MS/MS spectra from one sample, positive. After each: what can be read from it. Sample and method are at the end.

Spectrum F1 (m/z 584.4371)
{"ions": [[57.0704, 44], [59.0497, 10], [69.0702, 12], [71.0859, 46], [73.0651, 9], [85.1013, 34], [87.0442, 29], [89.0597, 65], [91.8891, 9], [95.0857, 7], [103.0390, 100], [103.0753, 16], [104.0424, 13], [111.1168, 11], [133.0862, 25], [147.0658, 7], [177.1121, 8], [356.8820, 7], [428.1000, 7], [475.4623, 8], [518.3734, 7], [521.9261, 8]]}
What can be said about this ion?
Likely formula C29H58O10 ([M+NH4]+, ion C29H62NO10+). Class: Carboxylic acids and derivatives. It comes off at 364 s.
Peak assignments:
- 57.0704 C4H9+
- 59.0497 C3H7O+
- 69.0702 C5H9+
- 71.0859 C5H11+
- 73.0651 C4H9O+
- 85.1013 C6H13+
- 87.0442 C4H7O2+
- 89.0597 C4H9O2+
- 95.0857 C7H11+
- 103.0390 C4H7O3+
- 103.0753 C5H11O2+
- 111.1168 C8H15+
- 133.0862 C6H13O3+
- 147.0658 C6H11O4+
- 177.1121 C8H17O4+
Structure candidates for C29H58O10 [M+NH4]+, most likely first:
- CCCCCCCCCCCCCOCCOCCOCCOCCOCCOCCOCCOCC(=O)O 0.50
- not listed 0.50

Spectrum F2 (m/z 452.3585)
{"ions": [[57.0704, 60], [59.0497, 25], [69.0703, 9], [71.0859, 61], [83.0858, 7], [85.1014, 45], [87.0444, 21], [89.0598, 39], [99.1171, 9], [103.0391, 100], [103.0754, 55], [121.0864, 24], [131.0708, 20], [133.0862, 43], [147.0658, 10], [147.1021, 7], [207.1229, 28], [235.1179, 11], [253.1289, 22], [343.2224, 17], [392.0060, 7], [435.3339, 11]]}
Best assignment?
Likely formula C23H46O7 ([M+NH4]+, ion C23H50NO7+). Class: Carboxylic acids and derivatives. It comes off at 365 s.
Peak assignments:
- 57.0704 C4H9+
- 59.0497 C3H7O+
- 69.0703 C5H9+
- 71.0859 C5H11+
- 83.0858 C6H11+
- 85.1014 C6H13+
- 87.0444 C4H7O2+
- 89.0598 C4H9O2+
- 99.1171 C7H15+
- 103.0391 C4H7O3+
- 103.0754 C5H11O2+
- 121.0864 C5H13O3+
- 131.0708 C6H11O3+
- 133.0862 C6H13O3+
- 147.0658 C6H11O4+
- 147.1021 C7H15O3+
- 207.1229 C9H19O5+
- 235.1179 C10H19O6+
- 253.1289 C10H21O7+
- 435.3339 C23H47O7+ (loss of NH3)
Structure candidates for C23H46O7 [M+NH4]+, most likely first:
- CCCCCCCCCCCCCOCCOCCOCCOCCOCC(=O)O 0.30
- CCCCCCCCCCCCCOC(=O)COCCOCCOCCOCCO 0.18
- not listed 0.52

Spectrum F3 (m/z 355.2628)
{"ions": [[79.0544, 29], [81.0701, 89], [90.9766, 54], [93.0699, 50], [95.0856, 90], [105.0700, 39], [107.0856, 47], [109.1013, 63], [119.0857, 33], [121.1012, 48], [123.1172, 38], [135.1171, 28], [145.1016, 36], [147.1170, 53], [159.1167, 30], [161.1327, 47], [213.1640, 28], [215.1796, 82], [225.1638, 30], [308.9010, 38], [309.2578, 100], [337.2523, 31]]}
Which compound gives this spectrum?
Composition C24H35O2+; not identified further. It comes off at 366 s.
Peak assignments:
- 79.0544 C6H7+
- 81.0701 C6H9+
- 93.0699 C7H9+
- 95.0856 C7H11+
- 105.0700 C8H9+
- 107.0856 C8H11+
- 109.1013 C8H13+
- 119.0857 C9H11+
- 121.1012 C9H13+
- 123.1172 C9H15+
- 135.1171 C10H15+
- 145.1016 C11H13+
- 147.1170 C11H15+
- 159.1167 C12H15+
- 161.1327 C12H17+
- 213.1640 C16H21+
- 215.1796 C16H23+
- 225.1638 C17H21+
- 309.2578 C23H33+ (loss of CH2O2)
- 337.2523 C24H33O+ (loss of H2O)

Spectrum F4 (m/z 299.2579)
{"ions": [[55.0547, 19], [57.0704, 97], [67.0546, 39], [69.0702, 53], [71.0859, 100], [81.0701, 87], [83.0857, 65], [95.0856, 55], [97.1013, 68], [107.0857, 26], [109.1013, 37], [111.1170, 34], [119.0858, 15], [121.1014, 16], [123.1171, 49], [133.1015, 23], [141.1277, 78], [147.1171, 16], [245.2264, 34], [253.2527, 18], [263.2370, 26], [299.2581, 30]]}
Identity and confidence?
Composition C18H35O3+; not identified further. Class: Fatty Acyls. It comes off at 367 s.
Peak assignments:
- 55.0547 C4H7+
- 57.0704 C4H9+
- 67.0546 C5H7+
- 69.0702 C5H9+
- 71.0859 C5H11+
- 81.0701 C6H9+
- 83.0857 C6H11+
- 95.0856 C7H11+
- 97.1013 C7H13+
- 107.0857 C8H11+
- 109.1013 C8H13+
- 111.1170 C8H15+
- 119.0858 C9H11+
- 121.1014 C9H13+
- 123.1171 C9H15+
- 133.1015 C10H13+
- 141.1277 C9H17O+
- 147.1171 C11H15+
- 245.2264 C18H29+ (loss of 3 H2O)
- 253.2527 C17H33O+ (loss of CH2O2)
- 263.2370 C18H31O+ (loss of 2 H2O)
- 299.2581 C18H35O3+ (precursor)

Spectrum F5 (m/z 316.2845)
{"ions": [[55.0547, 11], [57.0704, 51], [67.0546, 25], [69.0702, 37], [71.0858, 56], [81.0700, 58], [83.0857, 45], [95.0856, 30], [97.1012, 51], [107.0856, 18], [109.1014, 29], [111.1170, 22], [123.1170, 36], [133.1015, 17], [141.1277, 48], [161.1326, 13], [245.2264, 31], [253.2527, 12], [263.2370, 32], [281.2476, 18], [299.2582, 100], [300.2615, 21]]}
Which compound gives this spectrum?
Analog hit: Neodihydroprotolichesterinic acid | CC1C(=O)OC(CCCCCCCCCC(C)(C)C)C1C(=O)O | [M+NH4]+ | delta -27.9949 | -CO. That gives C18H34O3 ([M+NH4]+). The formula is firmer than the structure. It comes off at 367 s.
Peak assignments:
- 55.0547 C4H7+
- 57.0704 C4H9+
- 67.0546 C5H7+
- 69.0702 C5H9+
- 71.0858 C5H11+
- 81.0700 C6H9+
- 83.0857 C6H11+
- 95.0856 C7H11+
- 97.1012 C7H13+
- 107.0856 C8H11+
- 109.1014 C8H13+
- 111.1170 C8H15+
- 123.1170 C9H15+
- 133.1015 C10H13+
- 161.1326 C12H17+
- 245.2264 C18H29+ (loss of H9NO3)
- 253.2527 C17H33O+ (loss of CH5NO2)
- 263.2370 C18H31O+ (loss of 2 H2O + NH3)
- 281.2476 C18H33O2+ (loss of H2O + NH3)
- 299.2582 C18H35O3+ (loss of NH3)

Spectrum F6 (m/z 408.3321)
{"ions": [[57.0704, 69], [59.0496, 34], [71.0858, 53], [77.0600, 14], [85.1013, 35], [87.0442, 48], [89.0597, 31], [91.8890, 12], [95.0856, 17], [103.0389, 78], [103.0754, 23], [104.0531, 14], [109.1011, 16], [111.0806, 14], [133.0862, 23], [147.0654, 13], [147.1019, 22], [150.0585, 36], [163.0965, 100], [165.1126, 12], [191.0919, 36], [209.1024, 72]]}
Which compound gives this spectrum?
Likely formula C21H42O6 ([M+NH4]+, ion C21H46NO6+). It comes off at 368 s.
Peak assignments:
- 57.0704 C4H9+
- 59.0496 C3H7O+
- 71.0858 C5H11+
- 77.0600 C3H9O2+
- 85.1013 C6H13+
- 87.0442 C4H7O2+
- 95.0856 C7H11+
- 103.0389 C4H7O3+
- 103.0754 C5H11O2+
- 109.1011 C8H13+
- 111.0806 C7H11O+
- 147.0654 C6H11O4+
- 147.1019 C7H15O3+
- 163.0965 C7H15O4+
- 165.1126 C7H17O4+
- 191.0919 C8H15O5+
- 209.1024 C8H17O6+
Structure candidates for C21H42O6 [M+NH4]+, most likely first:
- 2-[2-[2-(2-tridecoxyethoxy)ethoxy]ethoxy]acetic acid, CCCCCCCCCCCCCOCCOCCOCCOCC(=O)O 0.30
- not listed 0.70

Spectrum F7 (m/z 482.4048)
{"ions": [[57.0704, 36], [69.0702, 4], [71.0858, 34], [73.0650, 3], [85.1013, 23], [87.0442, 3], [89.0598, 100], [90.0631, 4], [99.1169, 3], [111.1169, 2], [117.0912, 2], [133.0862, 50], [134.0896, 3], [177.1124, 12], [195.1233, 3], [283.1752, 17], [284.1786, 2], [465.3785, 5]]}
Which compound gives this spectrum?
Likely formula C25H52O7 ([M+NH4]+, ion C25H56NO7+). Class: Organooxygen compounds. It comes off at 369 s.
Peak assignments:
- 57.0704 C4H9+
- 71.0858 C5H11+
- 85.1013 C6H13+
- 283.1752 C12H27O7+
- 465.3785 C25H53O7+ (loss of NH3)
Structure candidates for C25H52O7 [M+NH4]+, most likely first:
- CCCCCCCCCCCCCOCCOCCOCCOCCOCCOCCO 0.30
- CC(C)CCCCCCCCCCOCCOCCOCCOCCOCCOCCO 0.11
- not listed 0.59

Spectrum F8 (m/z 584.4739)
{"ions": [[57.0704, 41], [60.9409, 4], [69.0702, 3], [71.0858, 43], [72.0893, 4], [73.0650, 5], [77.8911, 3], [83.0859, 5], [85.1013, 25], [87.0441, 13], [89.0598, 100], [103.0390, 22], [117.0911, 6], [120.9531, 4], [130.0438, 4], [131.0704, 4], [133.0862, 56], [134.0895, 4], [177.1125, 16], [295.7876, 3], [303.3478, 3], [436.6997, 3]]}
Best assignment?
Likely formula C30H62O9 ([M+NH4]+, ion C30H66NO9+). It comes off at 373 s.
Peak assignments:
- 57.0704 C4H9+
- 71.0858 C5H11+
- 73.0650 C4H9O+
- 83.0859 C6H11+
- 85.1013 C6H13+
- 87.0441 C4H7O2+
- 89.0598 C4H9O2+
- 103.0390 C4H7O3+
- 117.0911 C6H13O2+
- 133.0862 C6H13O3+
- 177.1125 C8H17O4+
Structure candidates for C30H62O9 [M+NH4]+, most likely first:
- CCCCCCCCCCCCCCOCCOCCOCCOCCOCCOCCOCCOCCO 0.50
- not listed 0.50

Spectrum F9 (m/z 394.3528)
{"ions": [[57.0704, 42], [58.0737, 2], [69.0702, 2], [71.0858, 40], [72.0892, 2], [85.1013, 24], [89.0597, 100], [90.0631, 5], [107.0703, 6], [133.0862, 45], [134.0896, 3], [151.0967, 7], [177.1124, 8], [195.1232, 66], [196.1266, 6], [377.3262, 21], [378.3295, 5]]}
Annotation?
Likely formula C21H44O5 ([M+NH4]+, ion C21H48NO5+). Class: Organooxygen compounds. It comes off at 373 s.
Peak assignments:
- 57.0704 C4H9+
- 71.0858 C5H11+
- 85.1013 C6H13+
- 107.0703 C4H11O3+
- 151.0967 C6H15O4+
- 195.1232 C8H19O5+
- 377.3262 C21H45O5+ (loss of NH3)
Structure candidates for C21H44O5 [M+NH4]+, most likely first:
- 2-[2-[2-(2-tridecoxyethoxy)ethoxy]ethoxy]ethanol, CCCCCCCCCCCCCOCCOCCOCCOCCO 0.30
- 2-[2-[2-[2-(11-methyldodecoxy)ethoxy]ethoxy]ethoxy]ethanol, CC(C)CCCCCCCCCCOCCOCCOCCOCCO 0.05
- not listed 0.65

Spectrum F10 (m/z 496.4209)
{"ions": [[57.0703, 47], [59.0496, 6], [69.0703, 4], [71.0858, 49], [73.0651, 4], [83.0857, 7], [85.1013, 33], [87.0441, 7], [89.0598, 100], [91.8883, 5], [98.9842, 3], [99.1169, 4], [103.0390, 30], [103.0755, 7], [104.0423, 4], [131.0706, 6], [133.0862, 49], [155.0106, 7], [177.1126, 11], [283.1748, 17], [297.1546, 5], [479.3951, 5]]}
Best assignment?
Likely formula C26H54O7 ([M+NH4]+, ion C26H58NO7+). Class: Organooxygen compounds. It comes off at 376 s.
Peak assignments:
- 57.0703 C4H9+
- 59.0496 C3H7O+
- 71.0858 C5H11+
- 73.0651 C4H9O+
- 83.0857 C6H11+
- 85.1013 C6H13+
- 87.0441 C4H7O2+
- 103.0390 C4H7O3+
- 103.0755 C5H11O2+
- 131.0706 C6H11O3+
- 283.1748 C12H27O7+
- 479.3951 C26H55O7+ (loss of NH3)
Structure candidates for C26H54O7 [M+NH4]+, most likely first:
- 3,6,9,12,15,18-Hexaoxadotriacontan-1-ol, CCCCCCCCCCCCCCOCCOCCOCCOCCOCCOCCO 0.48
- not listed 0.52

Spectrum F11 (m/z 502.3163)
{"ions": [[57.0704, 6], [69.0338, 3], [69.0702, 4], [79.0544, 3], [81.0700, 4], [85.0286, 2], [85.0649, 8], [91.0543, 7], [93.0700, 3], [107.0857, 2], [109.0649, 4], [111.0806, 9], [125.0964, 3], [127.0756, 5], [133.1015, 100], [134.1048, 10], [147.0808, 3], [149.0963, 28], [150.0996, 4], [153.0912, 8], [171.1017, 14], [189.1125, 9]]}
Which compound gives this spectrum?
[M+NH4]+ of C29H40O6; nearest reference c1(CCC)ccc(C2OC(C(O)CO)C3OC(c4ccc(CCC)cc4)OC(CCC)C3O2)cc1, or a close isomer. Belongs to Benzenoids > Benzene and substituted derivatives. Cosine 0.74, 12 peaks. It comes off at 377 s.
Peak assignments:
- 79.0544 C6H7+
- 85.0649 C5H9O+
- 91.0543 C7H7+
- 109.0649 C7H9O+
- 133.1015 C10H13+
- 147.0808 C10H11O+
- 149.0963 C10H13O+
- 153.0912 C9H13O2+
- 171.1017 C9H15O3+
- 189.1125 C9H17O4+

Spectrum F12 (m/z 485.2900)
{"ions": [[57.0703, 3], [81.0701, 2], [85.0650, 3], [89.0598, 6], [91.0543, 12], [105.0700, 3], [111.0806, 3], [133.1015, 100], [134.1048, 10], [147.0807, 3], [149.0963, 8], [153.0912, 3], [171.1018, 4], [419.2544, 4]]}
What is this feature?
[M+H]+ of C29H40O6; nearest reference CCCc1ccc(C2OC(C(O)CO)C3OC(c4ccc(CCC)cc4)OC(CCC)C3O2)cc1, or a close isomer. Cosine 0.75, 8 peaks. It comes off at 377 s.
Peak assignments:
- 91.0543 C7H7+
- 105.0700 C8H9+
- 111.0806 C7H11O+
- 133.1015 C10H13+
- 147.0807 C10H11O+
- 149.0963 C10H13O+
- 153.0912 C9H13O2+

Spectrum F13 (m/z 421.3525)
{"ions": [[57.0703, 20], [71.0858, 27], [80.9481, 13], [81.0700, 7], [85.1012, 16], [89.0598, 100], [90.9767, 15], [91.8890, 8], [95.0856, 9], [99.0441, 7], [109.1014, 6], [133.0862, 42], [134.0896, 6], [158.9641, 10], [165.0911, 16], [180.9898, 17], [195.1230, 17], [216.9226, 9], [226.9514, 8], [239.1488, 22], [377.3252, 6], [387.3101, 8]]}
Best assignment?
Likely formula C23H48O6 ([M+H]+, ion C23H49O6+). Class: Organooxygen compounds. It comes off at 378 s.
Peak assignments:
- 57.0703 C4H9+
- 71.0858 C5H11+
- 81.0700 C6H9+
- 85.1012 C6H13+
- 95.0856 C7H11+
- 99.0441 C5H7O2+
- 109.1014 C8H13+
- 165.0911 C10H13O2+
- 195.1230 C8H19O5+
- 239.1488 C10H23O6+
- 377.3252 C21H45O5+ (loss of C2H4O)
- 387.3101 C22H43O5+ (loss of CH6O)
Structure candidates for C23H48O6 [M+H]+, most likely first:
- 2-[2-[2-[2-(2-tridecoxyethoxy)ethoxy]ethoxy]ethoxy]ethanol, CCCCCCCCCCCCCOCCOCCOCCOCCOCCO 0.48
- not listed 0.52

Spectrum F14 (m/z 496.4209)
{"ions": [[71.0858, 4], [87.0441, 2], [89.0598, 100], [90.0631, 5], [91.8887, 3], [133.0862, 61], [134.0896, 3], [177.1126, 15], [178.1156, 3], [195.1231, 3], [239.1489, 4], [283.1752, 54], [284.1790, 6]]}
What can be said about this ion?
Likely formula C26H54O7 ([M+NH4]+, ion C26H58NO7+). Class: Organooxygen compounds. It comes off at 397 s.
Peak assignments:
- 283.1752 C12H27O7+
Structure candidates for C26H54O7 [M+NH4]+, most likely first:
- 3,6,9,12,15,18-Hexaoxadotriacontan-1-ol, CCCCCCCCCCCCCCOCCOCCOCCOCCOCCOCCO 0.30
- CCCCCCCCCCCCC(C)OCCOCCOCCOCCOCCOCCO (in silico) 0.07
- not listed 0.63

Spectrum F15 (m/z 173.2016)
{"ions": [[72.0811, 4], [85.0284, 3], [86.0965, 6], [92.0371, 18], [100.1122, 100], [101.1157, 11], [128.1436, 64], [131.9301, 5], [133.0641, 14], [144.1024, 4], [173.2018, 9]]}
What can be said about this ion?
Likely formula C10H24N2 ([M+H]+, ion C10H25N2+). Class: Organonitrogen compounds. It comes off at 397 s.
Peak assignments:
- 86.0965 C5H12N+ (loss of C5H13N)
- 100.1122 C6H14N+ (loss of C4H11N)
- 128.1436 C8H18N+ (loss of C2H7N)
- 173.2018 C10H25N2+ (precursor)

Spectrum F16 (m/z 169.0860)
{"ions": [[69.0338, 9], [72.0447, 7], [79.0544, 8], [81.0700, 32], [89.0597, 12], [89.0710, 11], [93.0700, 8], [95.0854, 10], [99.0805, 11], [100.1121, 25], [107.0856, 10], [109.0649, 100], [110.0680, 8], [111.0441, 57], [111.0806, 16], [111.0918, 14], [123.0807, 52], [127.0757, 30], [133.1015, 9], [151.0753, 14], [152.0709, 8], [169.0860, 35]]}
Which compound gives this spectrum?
Likely formula C9H12O3 ([M+H]+, ion C9H13O3+). It comes off at 399 s.
Peak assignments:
- 69.0338 C4H5O+
- 79.0544 C6H7+ (loss of C3H6O3)
- 81.0700 C6H9+ (loss of C3H4O3)
- 89.0597 C4H9O2+ (loss of C5H4O)
- 93.0700 C7H9+ (loss of C2H4O3)
- 95.0854 C7H11+ (loss of C2H2O3)
- 99.0805 C6H11O+ (loss of C3H2O2)
- 107.0856 C8H11+ (loss of CH2O3)
- 109.0649 C7H9O+ (loss of C2H4O2)
- 111.0441 C6H7O2+ (loss of C3H6O)
- 111.0806 C7H11O+ (loss of C2H2O2)
- 123.0807 C8H11O+ (loss of CH2O2)
- 127.0757 C7H11O2+ (loss of C2H2O)
- 151.0753 C9H11O2+ (loss of H2O)
- 169.0860 C9H13O3+ (precursor)
Structure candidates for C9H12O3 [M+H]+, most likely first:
- 3,5-dimethyl-5-(2-oxopropyl)furan-2-one, CC(=O)CC1(C)C=C(C)C(=O)O1 0.11
- 3-methyl-2-(3-oxobutyl)-2H-furan-5-one, CC(=O)CCC1OC(=O)C=C1C 0.09
- 2-(3-oxobutyl)cyclopentane-1,3-dione, CC(=O)CCC1C(=O)CCC1=O 0.04
- CC(=O)CCC1=C(C)COC1=O (in silico) 0.04
- not listed 0.72

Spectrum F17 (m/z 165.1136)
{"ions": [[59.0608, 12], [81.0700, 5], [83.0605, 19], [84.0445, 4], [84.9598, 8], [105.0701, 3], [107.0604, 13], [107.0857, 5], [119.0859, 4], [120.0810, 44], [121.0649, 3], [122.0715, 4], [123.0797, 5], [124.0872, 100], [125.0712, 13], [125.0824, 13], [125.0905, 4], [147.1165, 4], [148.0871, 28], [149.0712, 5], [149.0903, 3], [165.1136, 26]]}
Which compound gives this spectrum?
Composition C8H13N4+; not identified further. It comes off at 404 s.
Peak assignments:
- 59.0608 C2H7N2+
- 81.0700 C6H9+ (loss of C2H4N4)
- 83.0605 C4H7N2+ (loss of C4H6N2)
- 107.0604 C6H7N2+ (loss of C2H6N2)
- 124.0872 C6H10N3+ (loss of C2H3N)
- 125.0824 C5H9N4+ (loss of C3H4)
- 148.0871 C8H10N3+ (loss of NH3)
- 165.1136 C8H13N4+ (precursor)

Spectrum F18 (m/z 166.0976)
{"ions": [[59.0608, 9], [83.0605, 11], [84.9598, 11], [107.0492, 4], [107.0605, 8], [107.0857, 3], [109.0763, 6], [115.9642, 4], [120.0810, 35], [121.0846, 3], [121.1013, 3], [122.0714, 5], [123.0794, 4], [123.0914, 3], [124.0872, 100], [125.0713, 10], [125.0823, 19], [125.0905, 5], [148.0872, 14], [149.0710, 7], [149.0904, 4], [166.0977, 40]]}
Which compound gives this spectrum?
Likely formula C8H11N3O ([M+H]+, ion C8H12N3O+). It comes off at 406 s.
Peak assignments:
- 59.0608 C2H7N2+
- 83.0605 C4H7N2+ (loss of C4H5NO)
- 107.0605 C6H7N2+ (loss of C2H5NO)
- 109.0763 C6H9N2+ (loss of C2H3NO)
- 122.0714 C6H8N3+ (loss of C2H4O)
- 124.0872 C6H10N3+ (loss of C2H2O)
- 125.0713 C6H9N2O+ (loss of C2H3N)
- 148.0872 C8H10N3+ (loss of H2O)
- 149.0710 C8H9N2O+ (loss of NH3)
- 166.0977 C8H12N3O+ (precursor)
Structure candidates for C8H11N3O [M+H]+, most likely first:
- N-(2,5-dimethylpyrimidin-4-yl)acetamide, CC(=O)Nc1nc(C)ncc1C (in silico) 0.09
- CC(=O)Nc1cnc(C)nc1C (in silico) 0.04
- CC(=O)Nc1nc(C)cnc1C (in silico) 0.04
- not listed 0.83

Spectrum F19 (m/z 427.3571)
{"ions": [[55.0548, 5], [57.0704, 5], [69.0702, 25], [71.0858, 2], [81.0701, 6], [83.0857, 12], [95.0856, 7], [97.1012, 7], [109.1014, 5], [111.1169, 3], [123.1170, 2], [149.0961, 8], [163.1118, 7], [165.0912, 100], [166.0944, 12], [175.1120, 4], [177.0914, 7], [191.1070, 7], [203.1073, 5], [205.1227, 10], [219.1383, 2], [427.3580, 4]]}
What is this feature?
Composition C29H47O2+; not identified further. Class: Prenol lipids. It comes off at 408 s.
Peak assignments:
- 55.0548 C4H7+
- 57.0704 C4H9+
- 69.0702 C5H9+
- 81.0701 C6H9+
- 83.0857 C6H11+
- 95.0856 C7H11+
- 97.1012 C7H13+
- 109.1014 C8H13+
- 149.0961 C10H13O+
- 163.1118 C11H15O+
- 165.0912 C10H13O2+
- 175.1120 C12H15O+
- 177.0914 C11H13O2+
- 191.1070 C12H15O2+
- 203.1073 C13H15O2+
- 205.1227 C13H17O2+
- 427.3580 C29H47O2+ (precursor)

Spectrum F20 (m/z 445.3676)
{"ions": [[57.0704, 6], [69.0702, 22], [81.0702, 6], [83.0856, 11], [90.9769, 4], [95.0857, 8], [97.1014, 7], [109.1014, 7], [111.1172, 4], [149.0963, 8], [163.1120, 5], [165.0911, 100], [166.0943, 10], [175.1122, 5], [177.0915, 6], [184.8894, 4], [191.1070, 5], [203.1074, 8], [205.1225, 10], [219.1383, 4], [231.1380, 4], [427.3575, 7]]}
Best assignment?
Composition C29H49O3+; not identified further. Class: Prenol lipids. It comes off at 409 s.
Peak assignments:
- 57.0704 C4H9+
- 69.0702 C5H9+
- 81.0702 C6H9+
- 83.0856 C6H11+
- 95.0857 C7H11+
- 97.1014 C7H13+
- 109.1014 C8H13+
- 149.0963 C10H13O+
- 163.1120 C11H15O+
- 165.0911 C10H13O2+
- 175.1122 C12H15O+
- 177.0915 C11H13O2+
- 191.1070 C12H15O2+
- 203.1074 C13H15O2+
- 205.1225 C13H17O2+
- 427.3575 C29H47O2+ (loss of H2O)

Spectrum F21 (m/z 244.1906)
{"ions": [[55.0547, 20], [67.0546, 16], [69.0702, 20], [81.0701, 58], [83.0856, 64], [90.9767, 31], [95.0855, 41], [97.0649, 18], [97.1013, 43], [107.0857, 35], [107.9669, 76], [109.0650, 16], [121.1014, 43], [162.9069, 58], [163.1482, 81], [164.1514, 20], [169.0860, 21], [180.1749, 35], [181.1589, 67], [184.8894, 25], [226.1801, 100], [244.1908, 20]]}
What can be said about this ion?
Likely formula C13H25NO3 ([M+H]+, ion C13H26NO3+). It comes off at 417 s.
Peak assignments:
- 55.0547 C4H7+
- 67.0546 C5H7+
- 69.0702 C5H9+
- 81.0701 C6H9+
- 83.0856 C6H11+
- 95.0855 C7H11+
- 97.0649 C6H9O+
- 97.1013 C7H13+
- 107.0857 C8H11+
- 109.0650 C7H9O+
- 121.1014 C9H13+
- 163.1482 C12H19+ (loss of CH7NO3)
- 180.1749 C12H22N+ (loss of CH2O2 + H2O)
- 181.1589 C12H21O+ (loss of CH5NO2)
- 226.1801 C13H24NO2+ (loss of H2O)
- 244.1908 C13H26NO3+ (precursor)
Structure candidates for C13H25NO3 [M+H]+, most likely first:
- 13-amino-13-oxotridecanoic acid, NC(=O)CCCCCCCCCCCC(=O)O (in silico) 0.12
- not listed 0.88

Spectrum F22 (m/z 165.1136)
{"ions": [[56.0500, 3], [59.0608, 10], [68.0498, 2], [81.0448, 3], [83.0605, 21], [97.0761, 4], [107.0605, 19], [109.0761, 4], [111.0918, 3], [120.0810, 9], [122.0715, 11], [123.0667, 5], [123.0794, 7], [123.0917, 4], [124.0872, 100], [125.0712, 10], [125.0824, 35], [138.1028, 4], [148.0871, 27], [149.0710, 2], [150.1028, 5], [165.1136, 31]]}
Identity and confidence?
Composition C8H13N4+; not identified further. It comes off at 425 s.
Peak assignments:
- 59.0608 C2H7N2+
- 83.0605 C4H7N2+ (loss of C4H6N2)
- 107.0605 C6H7N2+ (loss of C2H6N2)
- 122.0715 C6H8N3+ (loss of C2H5N)
- 123.0667 C5H7N4+ (loss of C3H6)
- 124.0872 C6H10N3+ (loss of C2H3N)
- 125.0824 C5H9N4+ (loss of C3H4)
- 148.0871 C8H10N3+ (loss of NH3)
- 165.1136 C8H13N4+ (precursor)

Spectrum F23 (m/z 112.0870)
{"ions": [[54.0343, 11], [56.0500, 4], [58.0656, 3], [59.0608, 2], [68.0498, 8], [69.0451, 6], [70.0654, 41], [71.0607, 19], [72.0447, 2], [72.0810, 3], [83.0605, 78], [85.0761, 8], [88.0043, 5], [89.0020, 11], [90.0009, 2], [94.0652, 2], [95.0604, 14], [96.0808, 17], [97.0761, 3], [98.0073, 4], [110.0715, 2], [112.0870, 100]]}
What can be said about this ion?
Likely formula C5H9N3 ([M+H]+, ion C5H10N3+). It comes off at 432 s.
Peak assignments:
- 54.0343 C3H4N+ (loss of C2H6N2)
- 56.0500 C3H6N+ (loss of C2H4N2)
- 58.0656 C3H8N+ (loss of C2H2N2)
- 68.0498 C4H6N+ (loss of CH4N2)
- 69.0451 C3H5N2+ (loss of C2H5N)
- 70.0654 C4H8N+ (loss of CH2N2)
- 71.0607 C3H7N2+ (loss of C2H3N)
- 83.0605 C4H7N2+ (loss of CH3N)
- 85.0761 C4H9N2+ (loss of HCN)
- 95.0604 C5H7N2+ (loss of NH3)
- 112.0870 C5H10N3+ (precursor)

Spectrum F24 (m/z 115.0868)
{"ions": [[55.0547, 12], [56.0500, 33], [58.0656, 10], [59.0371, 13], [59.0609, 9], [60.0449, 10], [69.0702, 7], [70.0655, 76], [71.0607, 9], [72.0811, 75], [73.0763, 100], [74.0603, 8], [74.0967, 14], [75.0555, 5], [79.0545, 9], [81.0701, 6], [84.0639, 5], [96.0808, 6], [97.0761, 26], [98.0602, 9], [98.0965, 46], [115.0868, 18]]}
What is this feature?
Likely formula C5H10N2O ([M+H]+, ion C5H11N2O+). It comes off at 434 s.
Peak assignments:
- 55.0547 C4H7+ (loss of CH4N2O)
- 56.0500 C3H6N+ (loss of C2H5NO)
- 58.0656 C3H8N+ (loss of C2H3NO)
- 59.0609 C2H7N2+ (loss of C3H4O)
- 60.0449 C2H6NO+ (loss of C3H5N)
- 70.0655 C4H8N+ (loss of CH3NO)
- 71.0607 C3H7N2+ (loss of C2H4O)
- 72.0811 C4H10N+ (loss of HNCO)
- 73.0763 C3H9N2+ (loss of C2H2O)
- 74.0603 C3H8NO+ (loss of C2H3N)
- 75.0555 C2H7N2O+ (loss of C3H4)
- 97.0761 C5H9N2+ (loss of H2O)
- 98.0602 C5H8NO+ (loss of NH3)
- 115.0868 C5H11N2O+ (precursor)

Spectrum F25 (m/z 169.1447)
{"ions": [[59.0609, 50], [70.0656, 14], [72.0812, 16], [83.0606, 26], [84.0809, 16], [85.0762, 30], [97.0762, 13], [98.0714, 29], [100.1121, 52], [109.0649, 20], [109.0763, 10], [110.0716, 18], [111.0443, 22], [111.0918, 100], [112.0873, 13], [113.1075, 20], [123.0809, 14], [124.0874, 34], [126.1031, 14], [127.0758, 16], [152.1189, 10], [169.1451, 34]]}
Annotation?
Likely formula C8H16N4 ([M+H]+, ion C8H17N4+). It comes off at 434 s.
Peak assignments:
- 59.0609 C2H7N2+
- 70.0656 C4H8N+ (loss of C4H9N3)
- 72.0812 C4H10N+ (loss of C4H7N3)
- 83.0606 C4H7N2+ (loss of C4H10N2)
- 84.0809 C5H10N+ (loss of C3H7N3)
- 85.0762 C4H9N2+ (loss of C4H8N2)
- 97.0762 C5H9N2+ (loss of C3H8N2)
- 98.0714 C4H8N3+ (loss of C4H9N)
- 100.1121 C6H14N+ (loss of C2H3N3)
- 109.0763 C6H9N2+ (loss of C2H8N2)
- 110.0716 C5H8N3+ (loss of C3H9N)
- 111.0918 C6H11N2+ (loss of C2H6N2)
- 112.0873 C5H10N3+ (loss of C3H7N)
- 113.1075 C6H13N2+ (loss of C2H4N2)
- 124.0874 C6H10N3+ (loss of C2H7N)
- 126.1031 C6H12N3+ (loss of C2H5N)
- 152.1189 C8H14N3+ (loss of NH3)
- 169.1451 C8H17N4+ (precursor)

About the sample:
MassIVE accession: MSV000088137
